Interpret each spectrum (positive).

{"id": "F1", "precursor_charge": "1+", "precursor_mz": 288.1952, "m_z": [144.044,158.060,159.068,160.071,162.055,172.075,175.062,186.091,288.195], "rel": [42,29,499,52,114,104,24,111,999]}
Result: Composition C18H26NO2+; not identified further. Class: Quinolines and derivatives. Eluted at 6.3 min.
Peaks: 288.195 precursor; 186.091 C12H12NO+ (loss of C6H14O); 172.075 C11H10NO+ (loss of C7H16O); 162.055 C9H8NO2+ (loss of C9H18); 159.068 C10H9NO+•; 158.060 C10H8NO+ (loss of C8H18O); 144.044 C9H6NO+ (loss of C9H20O)

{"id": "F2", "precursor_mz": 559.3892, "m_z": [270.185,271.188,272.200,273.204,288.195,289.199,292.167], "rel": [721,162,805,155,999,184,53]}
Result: Not annotated. Eluted at 6.3 min.

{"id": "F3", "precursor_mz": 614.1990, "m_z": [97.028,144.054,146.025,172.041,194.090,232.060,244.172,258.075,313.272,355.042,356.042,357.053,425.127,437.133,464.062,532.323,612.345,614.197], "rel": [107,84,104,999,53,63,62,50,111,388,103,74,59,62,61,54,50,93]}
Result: Unassigned. Eluted at 6.4 min.

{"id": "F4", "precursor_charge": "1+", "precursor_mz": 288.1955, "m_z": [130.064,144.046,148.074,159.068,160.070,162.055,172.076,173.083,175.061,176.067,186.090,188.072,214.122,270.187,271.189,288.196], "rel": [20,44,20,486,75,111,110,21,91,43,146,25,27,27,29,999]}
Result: Composition C18H26NO2+; not identified further. Class: Quinolines and derivatives. Eluted at 6.4 min.
Peaks: 288.196 precursor; 214.122 C14H16NO+ (loss of C4H10O); 186.090 C12H12NO+ (loss of C6H14O); 172.076 C11H10NO+ (loss of C7H16O); 162.055 C9H8NO2+ (loss of C9H18); 159.068 C10H9NO+•; 130.064 C9H8N+ (loss of C9H18O2)

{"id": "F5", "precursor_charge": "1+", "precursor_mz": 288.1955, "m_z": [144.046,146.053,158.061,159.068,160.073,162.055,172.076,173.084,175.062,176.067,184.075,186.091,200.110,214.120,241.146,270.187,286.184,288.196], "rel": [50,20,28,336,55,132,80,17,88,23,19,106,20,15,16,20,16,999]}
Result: Composition C18H26NO2+; not identified further. Class: Quinolines and derivatives. Eluted at 6.4 min.
Peaks: 288.196 precursor; 186.091 C12H12NO+ (loss of C6H14O); 175.062 C10H9NO2+•; 162.055 C9H8NO2+ (loss of C9H18); 159.068 C10H9NO+•; 158.061 C10H8NO+ (loss of C8H18O)

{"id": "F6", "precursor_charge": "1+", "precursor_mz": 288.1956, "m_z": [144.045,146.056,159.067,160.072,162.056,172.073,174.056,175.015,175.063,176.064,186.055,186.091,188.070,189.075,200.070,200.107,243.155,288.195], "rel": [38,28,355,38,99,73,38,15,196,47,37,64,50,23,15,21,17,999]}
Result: Composition C18H26NO2+; not identified further. Eluted at 6.4 min.
Peaks: 288.195 precursor; 200.107 C13H14NO+ (loss of C5H12O); 188.070 C11H10NO2+ (loss of C7H16); 186.091 C12H12NO+ (loss of C6H14O); 175.063 C10H9NO2+•; 162.056 C9H8NO2+ (loss of C9H18); 159.067 C10H9NO+•; 144.045 C9H6NO+ (loss of C9H20O)

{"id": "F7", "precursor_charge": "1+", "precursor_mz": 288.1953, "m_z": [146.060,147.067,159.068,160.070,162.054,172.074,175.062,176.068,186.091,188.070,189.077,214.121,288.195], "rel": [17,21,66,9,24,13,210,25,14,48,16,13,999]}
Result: Composition C18H26NO2+; not identified further. Class: Quinolines and derivatives. Eluted at 6.5 min.
Peaks: 288.195 precursor; 214.121 C14H16NO+ (loss of C4H10O); 188.070 C11H10NO2+ (loss of C7H16); 186.091 C12H12NO+ (loss of C6H14O); 175.062 C10H9NO2+•; 162.054 C9H8NO2+ (loss of C9H18); 159.068 C10H9NO+•; 146.060 C9H8NO+ (loss of C9H18O)

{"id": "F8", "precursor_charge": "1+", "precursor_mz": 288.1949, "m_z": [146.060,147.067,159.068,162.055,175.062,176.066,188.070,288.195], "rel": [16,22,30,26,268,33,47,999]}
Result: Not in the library, but it fragments like 1-Methyl-2-nonylquinolin-4(1H)-one (CCCCCCCCCc1cc(=O)c2ccccc2n1C) offset by +1.9793 = +O -CH2. Formula C18H25NO2, [M+H]+. The formula is firmer than the structure. Eluted at 6.5 min.
Peaks: 288.195 precursor; 188.070 C11H10NO2+ (loss of C7H16); 175.062 C10H9NO2+•; 162.055 C9H8NO2+ (loss of C9H18); 159.068 C10H9NO+•; 146.060 C9H8NO+ (loss of C9H18O)

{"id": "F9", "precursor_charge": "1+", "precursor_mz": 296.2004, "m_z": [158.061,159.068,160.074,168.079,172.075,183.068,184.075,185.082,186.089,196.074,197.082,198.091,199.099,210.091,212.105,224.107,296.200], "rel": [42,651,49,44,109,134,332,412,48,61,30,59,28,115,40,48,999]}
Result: Level 4: C20H26NO+. Eluted at 6.5 min.
Peaks: 296.200 precursor; 224.107 C15H14NO+ (loss of C5H12); 212.105 C14H14NO+ (loss of C6H12); 210.091 C14H12NO+ (loss of C6H14); 198.091 C13H12NO+ (loss of C7H14); 196.074 C13H10NO+ (loss of C7H16); 185.082 C12H11NO+•; 184.075 C12H10NO+ (loss of C8H16); 183.068 C12H9NO+•; 172.075 C11H10NO+ (loss of C9H16); 159.068 C10H9NO+•; 158.061 C10H8NO+ (loss of C10H18)

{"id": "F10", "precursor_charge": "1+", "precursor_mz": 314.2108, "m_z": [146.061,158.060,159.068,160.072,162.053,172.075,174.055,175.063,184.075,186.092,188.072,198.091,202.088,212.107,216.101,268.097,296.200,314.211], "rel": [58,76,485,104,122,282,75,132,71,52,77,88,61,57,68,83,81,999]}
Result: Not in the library, but it fragments like a known compound (CCCCCC=CCc1c(C)c(O)c2ccccc2[n+]1[O-]) offset by +28.0313 = +C2H4. So [M+H]+ of C20H27NO2. The formula is firmer than the structure. Eluted at 6.5 min.
Peaks: 314.211 precursor; 296.200 C20H26NO+ (loss of H2O); 216.101 C13H14NO2+ (loss of C7H14); 212.107 C14H14NO+ (loss of C6H14O); 198.091 C13H12NO+ (loss of C7H16O); 184.075 C12H10NO+ (loss of C8H18O); 175.063 C10H9NO2+•; 174.055 C10H8NO2+ (loss of C10H20); 172.075 C11H10NO+ (loss of C9H18O); 159.068 C10H9NO+•; 158.060 C10H8NO+ (loss of C10H20O); 146.061 C9H8NO+ (loss of C11H20O)

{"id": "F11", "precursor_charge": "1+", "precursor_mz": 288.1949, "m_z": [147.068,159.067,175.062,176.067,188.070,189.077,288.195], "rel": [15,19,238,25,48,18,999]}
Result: Composition C18H26NO2+; not identified further. Class: Quinolines and derivatives. Eluted at 6.6 min.
Peaks: 288.195 precursor; 188.070 C11H10NO2+ (loss of C7H16); 175.062 C10H9NO2+•

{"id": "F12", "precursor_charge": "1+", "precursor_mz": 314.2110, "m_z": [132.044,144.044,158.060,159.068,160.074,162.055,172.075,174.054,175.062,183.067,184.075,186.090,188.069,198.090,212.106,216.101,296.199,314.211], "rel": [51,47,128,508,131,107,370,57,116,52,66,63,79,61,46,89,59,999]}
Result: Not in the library, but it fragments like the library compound (CCCCCC=CCc1c(C)c(O)c2ccccc2[n+]1[O-]) offset by +28.0313 = +C2H4. Ion C20H28NO2+, neutral C20H27NO2. The link is tentative. Eluted at 6.6 min.
Peaks: 314.211 precursor; 296.199 C20H26NO+ (loss of H2O); 216.101 C13H14NO2+ (loss of C7H14); 212.106 C14H14NO+ (loss of C6H14O); 198.090 C13H12NO+ (loss of C7H16O); 188.069 C11H10NO2+ (loss of C9H18); 186.090 C12H12NO+ (loss of C8H16O); 184.075 C12H10NO+ (loss of C8H18O); 183.067 C12H9NO+•; 175.062 C10H9NO2+•; 174.054 C10H8NO2+ (loss of C10H20); 172.075 C11H10NO+ (loss of C9H18O); 162.055 C9H8NO2+ (loss of C11H20); 159.068 C10H9NO+•; 158.060 C10H8NO+ (loss of C10H20O); 144.044 C9H6NO+ (loss of C11H22O); 132.044 C8H6NO+ (loss of C12H22O)

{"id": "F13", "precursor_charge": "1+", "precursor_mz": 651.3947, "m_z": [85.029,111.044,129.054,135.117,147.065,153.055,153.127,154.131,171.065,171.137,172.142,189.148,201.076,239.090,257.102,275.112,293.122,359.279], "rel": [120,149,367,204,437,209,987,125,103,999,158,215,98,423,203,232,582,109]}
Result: Ion C32H59O13+, likely [M+H]+ of C32H58O13; structure open. Eluted at 6.7 min.
Ranked candidates for C32H58O13 [M+H]+: Rha-Rha-C10-C10, CCCCCCCC(CC(=O)O)OC(=O)CC(CCCCCCC)OC1OC(C)C(O)C(O)C1OC1OC(C)C(O)C(O)C1O (0.49); CCCCCCCC(CC(=O)O)OC(=O)CC(CCCCCCC)OC1OC(C)C(O)C(OC2OC(C)C(O)C(O)C2O)C1O (0.08); not listed (0.43)
Peaks: 359.279 C20H39O5+; 293.122 C12H21O8+; 275.112 C12H19O7+; 257.102 C12H17O6+; 239.090 C12H15O5+; 201.076 C9H13O5+; 189.148 C10H21O3+; 171.137 C10H19O2+; 171.065 C8H11O4+; 153.127 C10H17O+; 153.055 C8H9O3+; 147.065 C6H11O4+; 135.117 C10H15+; 129.054 C6H9O3+; 111.044 C6H7O2+

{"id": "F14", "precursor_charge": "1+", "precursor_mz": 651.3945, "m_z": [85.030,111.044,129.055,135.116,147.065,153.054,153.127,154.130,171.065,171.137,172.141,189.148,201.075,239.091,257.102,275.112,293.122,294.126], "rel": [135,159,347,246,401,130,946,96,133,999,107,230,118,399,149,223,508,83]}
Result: Ion C32H59O13+, likely [M+H]+ of C32H58O13; structure open. Class: Fatty Acyls. Eluted at 6.7 min.
Ranked candidates for C32H58O13 [M+H]+: Rha-Rha-C10-C10, CCCCCCCC(CC(=O)O)OC(=O)CC(CCCCCCC)OC1OC(C)C(O)C(O)C1OC1OC(C)C(O)C(O)C1O (0.49); CCCCCCCC(CC(=O)O)OC(=O)CC(CCCCCCC)OC1OC(C)C(O)C(OC2OC(C)C(O)C(O)C2O)C1O (0.08); not listed (0.43)
Peaks: 293.122 C12H21O8+; 275.112 C12H19O7+; 257.102 C12H17O6+; 239.091 C12H15O5+; 201.075 C9H13O5+; 189.148 C10H21O3+; 171.137 C10H19O2+; 171.065 C8H11O4+; 153.127 C10H17O+; 153.054 C8H9O3+; 147.065 C6H11O4+; 135.116 C10H15+; 129.055 C6H9O3+; 111.044 C6H7O2+

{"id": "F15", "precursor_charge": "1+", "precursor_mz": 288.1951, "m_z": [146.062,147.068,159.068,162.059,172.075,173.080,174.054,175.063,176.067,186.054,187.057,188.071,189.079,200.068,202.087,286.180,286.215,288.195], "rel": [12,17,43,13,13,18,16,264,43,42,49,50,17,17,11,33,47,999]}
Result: Composition C18H26NO2+; not identified further. Class: Quinolines and derivatives. Eluted at 6.8 min.
Peaks: 288.195 precursor; 202.087 C12H12NO2+ (loss of C6H14); 188.071 C11H10NO2+ (loss of C7H16); 175.063 C10H9NO2+•; 174.054 C10H8NO2+ (loss of C8H18); 172.075 C11H10NO+ (loss of C7H16O); 159.068 C10H9NO+•

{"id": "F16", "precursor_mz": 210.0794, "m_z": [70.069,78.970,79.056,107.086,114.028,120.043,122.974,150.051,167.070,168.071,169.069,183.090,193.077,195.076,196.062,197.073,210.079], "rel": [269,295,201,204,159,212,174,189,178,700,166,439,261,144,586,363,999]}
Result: Not annotated. Eluted at 6.8 min.

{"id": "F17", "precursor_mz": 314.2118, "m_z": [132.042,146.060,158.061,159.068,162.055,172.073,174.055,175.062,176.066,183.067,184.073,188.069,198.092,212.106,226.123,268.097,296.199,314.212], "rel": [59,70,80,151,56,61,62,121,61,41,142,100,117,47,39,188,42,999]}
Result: Unassigned. Eluted at 6.8 min.

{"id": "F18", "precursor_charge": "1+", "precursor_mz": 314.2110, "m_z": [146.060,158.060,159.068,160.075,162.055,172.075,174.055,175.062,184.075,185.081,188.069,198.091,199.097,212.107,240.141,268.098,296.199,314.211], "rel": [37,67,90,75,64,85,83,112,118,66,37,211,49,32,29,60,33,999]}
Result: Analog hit: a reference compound | CCCCCC=CCc1c(C)c(O)c2ccccc2[n+]1[O-] | [M+H]+ | delta +28.0313 | +C2H4. So [M+H]+ of C20H27NO2. The link is tentative. Eluted at 6.9 min.
Peaks: 314.211 precursor; 296.199 C20H26NO+ (loss of H2O); 212.107 C14H14NO+ (loss of C6H14O); 198.091 C13H12NO+ (loss of C7H16O); 184.075 C12H10NO+ (loss of C8H18O); 175.062 C10H9NO2+•; 174.055 C10H8NO2+ (loss of C10H20); 172.075 C11H10NO+ (loss of C9H18O); 162.055 C9H8NO2+ (loss of C11H20); 160.075 C10H10NO+ (loss of C10H18O); 159.068 C10H9NO+•; 158.060 C10H8NO+ (loss of C10H20O); 146.060 C9H8NO+ (loss of C11H20O)

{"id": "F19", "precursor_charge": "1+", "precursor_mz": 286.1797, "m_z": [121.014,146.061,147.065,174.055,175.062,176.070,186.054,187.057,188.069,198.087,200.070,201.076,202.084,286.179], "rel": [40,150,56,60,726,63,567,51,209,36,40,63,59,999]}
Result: Ion C18H24NO2+, likely [M+H]+ of C18H23NO2; structure open. Class: Quinolines and derivatives. Eluted at 7.0 min.
Ranked candidates for C18H23NO2 [M+H]+: 1-hydroxy-2-(non-1-en-1-yl)quinolin-4-one, CCCCCCCC=Cc1cc(=O)c2ccccc2n1O (0.30); CCCCCCCC=Cc1[nH]c2ccccc2c(=O)c1O (in silico) (0.12); not listed (0.58)
Peaks: 286.179 precursor; 200.070 C12H10NO2+ (loss of C6H14); 188.069 C11H10NO2+ (loss of C7H14); 186.054 C11H8NO2+ (loss of C7H16); 176.070 C10H10NO2+ (loss of C8H14); 175.062 C10H9NO2+•; 174.055 C10H8NO2+ (loss of C8H16); 146.061 C9H8NO+ (loss of C9H16O)

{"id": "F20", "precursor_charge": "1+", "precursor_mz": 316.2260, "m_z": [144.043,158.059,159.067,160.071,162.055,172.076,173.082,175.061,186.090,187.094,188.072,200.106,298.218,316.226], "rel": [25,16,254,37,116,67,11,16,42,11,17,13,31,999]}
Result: Ion C20H30NO2+, likely [M+H]+ of C20H29NO2; structure open. Class: Quinolines and derivatives. Eluted at 7.1 min.
Ranked candidates for C20H29NO2 [M+H]+: CCCCCCCCCCCc1cc(O)c2ccccc2[n+]1[O-] (in silico) (0.13); not listed (0.87)
Peaks: 316.226 precursor; 200.106 C13H14NO+ (loss of C7H16O); 186.090 C12H12NO+ (loss of C8H18O); 172.076 C11H10NO+ (loss of C9H20O); 162.055 C9H8NO2+ (loss of C11H22); 159.067 C10H9NO+•; 158.059 C10H8NO+ (loss of C10H22O); 144.043 C9H6NO+ (loss of C11H24O)

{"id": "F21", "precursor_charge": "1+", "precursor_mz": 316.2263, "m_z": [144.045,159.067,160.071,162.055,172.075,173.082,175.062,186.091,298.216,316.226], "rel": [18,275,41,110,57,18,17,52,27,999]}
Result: Ion C20H30NO2+, likely [M+H]+ of C20H29NO2; structure open. Class: Quinolines and derivatives. Eluted at 7.1 min.
Ranked candidates for C20H29NO2 [M+H]+: CCCCCCCCCCCc1cc(O)c2ccccc2[n+]1[O-] (in silico) (0.13); not listed (0.87)
Peaks: 316.226 precursor; 298.216 C20H28NO+ (loss of H2O); 186.091 C12H12NO+ (loss of C8H18O); 172.075 C11H10NO+ (loss of C9H20O); 162.055 C9H8NO2+ (loss of C11H22); 159.067 C10H9NO+•; 144.045 C9H6NO+ (loss of C11H24O)

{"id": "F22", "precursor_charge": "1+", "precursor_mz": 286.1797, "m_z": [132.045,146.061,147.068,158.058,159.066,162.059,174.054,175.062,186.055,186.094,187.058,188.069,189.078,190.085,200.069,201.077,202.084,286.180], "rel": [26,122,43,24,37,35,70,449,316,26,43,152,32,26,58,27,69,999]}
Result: Ion C18H24NO2+, likely [M+H]+ of C18H23NO2; structure open. Class: Quinolines and derivatives. Eluted at 7.2 min.
Ranked candidates for C18H23NO2 [M+H]+: 1-hydroxy-2-(non-1-en-1-yl)quinolin-4-one, CCCCCCCC=Cc1cc(=O)c2ccccc2n1O (0.30); CCCCCCCC=Cc1[nH]c2ccccc2c(=O)c1O (in silico) (0.12); not listed (0.58)
Peaks: 286.180 precursor; 200.069 C12H10NO2+ (loss of C6H14); 190.085 C11H12NO2+ (loss of C7H12); 186.055 C11H8NO2+ (loss of C7H16); 175.062 C10H9NO2+•; 174.054 C10H8NO2+ (loss of C8H16); 132.045 C8H6NO+ (loss of C10H18O)

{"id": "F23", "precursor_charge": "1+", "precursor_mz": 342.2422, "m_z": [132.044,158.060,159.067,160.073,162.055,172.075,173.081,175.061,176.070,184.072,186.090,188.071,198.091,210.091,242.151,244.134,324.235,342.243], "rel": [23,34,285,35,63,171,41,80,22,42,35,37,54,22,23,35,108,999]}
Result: Ion C22H32NO2+, likely [M+H]+ of C22H31NO2; structure open. Class: Quinolines and derivatives. Eluted at 7.4 min.
Peaks: 342.243 precursor; 244.134 C15H18NO2+ (loss of C7H14); 198.091 C13H12NO+ (loss of C9H20O); 188.071 C11H10NO2+ (loss of C11H22); 186.090 C12H12NO+ (loss of C10H20O); 176.070 C10H10NO2+ (loss of C12H22); 175.061 C10H9NO2+•; 172.075 C11H10NO+ (loss of C11H22O); 162.055 C9H8NO2+ (loss of C13H24); 159.067 C10H9NO+•; 158.060 C10H8NO+ (loss of C12H24O); 132.044 C8H6NO+

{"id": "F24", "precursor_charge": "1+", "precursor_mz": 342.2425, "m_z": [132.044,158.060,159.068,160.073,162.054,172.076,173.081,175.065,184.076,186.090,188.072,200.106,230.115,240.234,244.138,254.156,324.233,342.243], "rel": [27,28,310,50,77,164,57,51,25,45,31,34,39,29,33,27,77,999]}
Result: Ion C22H32NO2+, likely [M+H]+ of C22H31NO2; structure open. Class: Quinolines and derivatives. Eluted at 7.4 min.
Peaks: 342.243 precursor; 324.233 C22H30NO+ (loss of H2O); 200.106 C13H14NO+ (loss of C9H18O); 186.090 C12H12NO+ (loss of C10H20O); 184.076 C12H10NO+ (loss of C10H22O); 172.076 C11H10NO+ (loss of C11H22O); 162.054 C9H8NO2+ (loss of C13H24); 159.068 C10H9NO+•; 158.060 C10H8NO+ (loss of C12H24O); 132.044 C8H6NO+

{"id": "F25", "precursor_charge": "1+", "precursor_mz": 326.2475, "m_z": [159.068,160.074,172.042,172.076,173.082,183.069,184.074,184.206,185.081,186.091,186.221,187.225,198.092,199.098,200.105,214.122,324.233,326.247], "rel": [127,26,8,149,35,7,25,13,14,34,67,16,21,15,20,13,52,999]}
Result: Ion C22H32NO+, likely [M+H]+ of C22H31NO; structure open. Class: Quinolines and derivatives. Eluted at 7.4 min.
Ranked candidates for C22H31NO [M+H]+: 2-[(E)-tridec-4-enyl]-1H-quinolin-4-one, CCCCCCCCC=CCCCc1cc(=O)c2ccccc2[nH]1 (0.30); not listed (0.70)
Peaks: 326.247 precursor; 214.122 C14H16NO+ (loss of C8H16); 200.105 C13H14NO+ (loss of C9H18); 186.091 C12H12NO+ (loss of C10H20); 184.206 C12H26N+ (loss of C10H6O); 172.076 C11H10NO+ (loss of C11H22); 159.068 C10H9NO+•

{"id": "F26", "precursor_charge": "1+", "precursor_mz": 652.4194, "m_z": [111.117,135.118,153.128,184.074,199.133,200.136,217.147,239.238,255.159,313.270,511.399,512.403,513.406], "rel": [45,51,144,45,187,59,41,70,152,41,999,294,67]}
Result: Composition C32H63NO10P+; not identified further. Class: Glycerophospholipids. Eluted at 7.6 min.
Peaks: 511.399 C30H55O6+ (loss of C2H8NO4P); 255.159 C14H23O4+; 199.133 C11H19O3+; 184.074 C5H15NO4P+; 153.128 C10H17O+; 111.117 C8H15+

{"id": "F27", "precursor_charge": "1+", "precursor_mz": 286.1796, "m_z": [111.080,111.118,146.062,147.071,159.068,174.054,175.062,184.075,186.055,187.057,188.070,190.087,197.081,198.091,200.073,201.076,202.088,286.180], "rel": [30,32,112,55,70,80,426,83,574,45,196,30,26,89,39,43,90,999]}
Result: Ion C18H24NO2+, likely [M+H]+ of C18H23NO2; structure open. Class: Quinolines and derivatives. Eluted at 7.7 min.
Ranked candidates for C18H23NO2 [M+H]+: 1-hydroxy-2-(non-1-en-1-yl)quinolin-4-one, CCCCCCCC=Cc1cc(=O)c2ccccc2n1O (0.30); CCCCCCCC=Cc1[nH]c2ccccc2c(=O)c1O (in silico) (0.12); not listed (0.58)
Peaks: 286.180 precursor; 198.091 C13H12NO+ (loss of C5H12O); 188.070 C11H10NO2+ (loss of C7H14); 186.055 C11H8NO2+ (loss of C7H16); 184.075 C12H10NO+ (loss of C6H14O); 175.062 C10H9NO2+•; 174.054 C10H8NO2+ (loss of C8H16); 159.068 C10H9NO+•; 111.080 C7H11O+ (loss of C11H13NO)

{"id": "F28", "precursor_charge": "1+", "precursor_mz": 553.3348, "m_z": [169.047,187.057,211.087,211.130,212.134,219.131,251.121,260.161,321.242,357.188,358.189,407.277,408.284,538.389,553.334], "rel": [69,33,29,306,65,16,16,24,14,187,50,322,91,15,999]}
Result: Ion C28H50NaO9+, likely [M+Na]+ of C28H50O9; structure open. Eluted at 7.7 min.
Ranked candidates for C28H50O9 [M+Na]+: CCCCCCC=CCC(CC(=O)OC(CCCCCCC)CC(=O)O)OC1OC(C)C(O)C(O)C1O (0.12); CCCCCCCC=CC(CC(=O)O)OC(=O)CC(CCCCCCC)OC1OC(C)C(O)C(O)C1O (in silico) (0.11); not listed (0.77)
Peaks: 553.334 precursor; 407.277 C22H40NaO5+ (loss of C6H10O4); 321.242 C20H33O3+; 211.130 C10H20NaO3+; 187.057 C6H12NaO5+; 169.047 C6H10NaO4+

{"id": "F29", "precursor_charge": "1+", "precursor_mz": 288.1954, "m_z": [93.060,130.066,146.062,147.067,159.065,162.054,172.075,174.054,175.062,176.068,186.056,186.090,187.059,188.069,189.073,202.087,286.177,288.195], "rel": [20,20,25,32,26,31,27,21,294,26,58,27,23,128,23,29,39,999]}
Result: Composition C18H26NO2+; not identified further. Class: Quinolines and derivatives. Eluted at 8.0 min.
Peaks: 288.195 precursor; 202.087 C12H12NO2+ (loss of C6H14); 175.062 C10H9NO2+•; 174.054 C10H8NO2+ (loss of C8H18); 172.075 C11H10NO+ (loss of C7H16O); 162.054 C9H8NO2+ (loss of C9H18); 147.067 C9H9NO+•

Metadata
Organism: Pseudomonas aeruginosa
Mass spectrometer: impact
Strain: PAO1
Medium: SCFM2 artificial sputum medium
Time: 72 h
Setting: static 24-well plate, 37 C
Porcine gastric mucin % w/v: 0.5
Dataset: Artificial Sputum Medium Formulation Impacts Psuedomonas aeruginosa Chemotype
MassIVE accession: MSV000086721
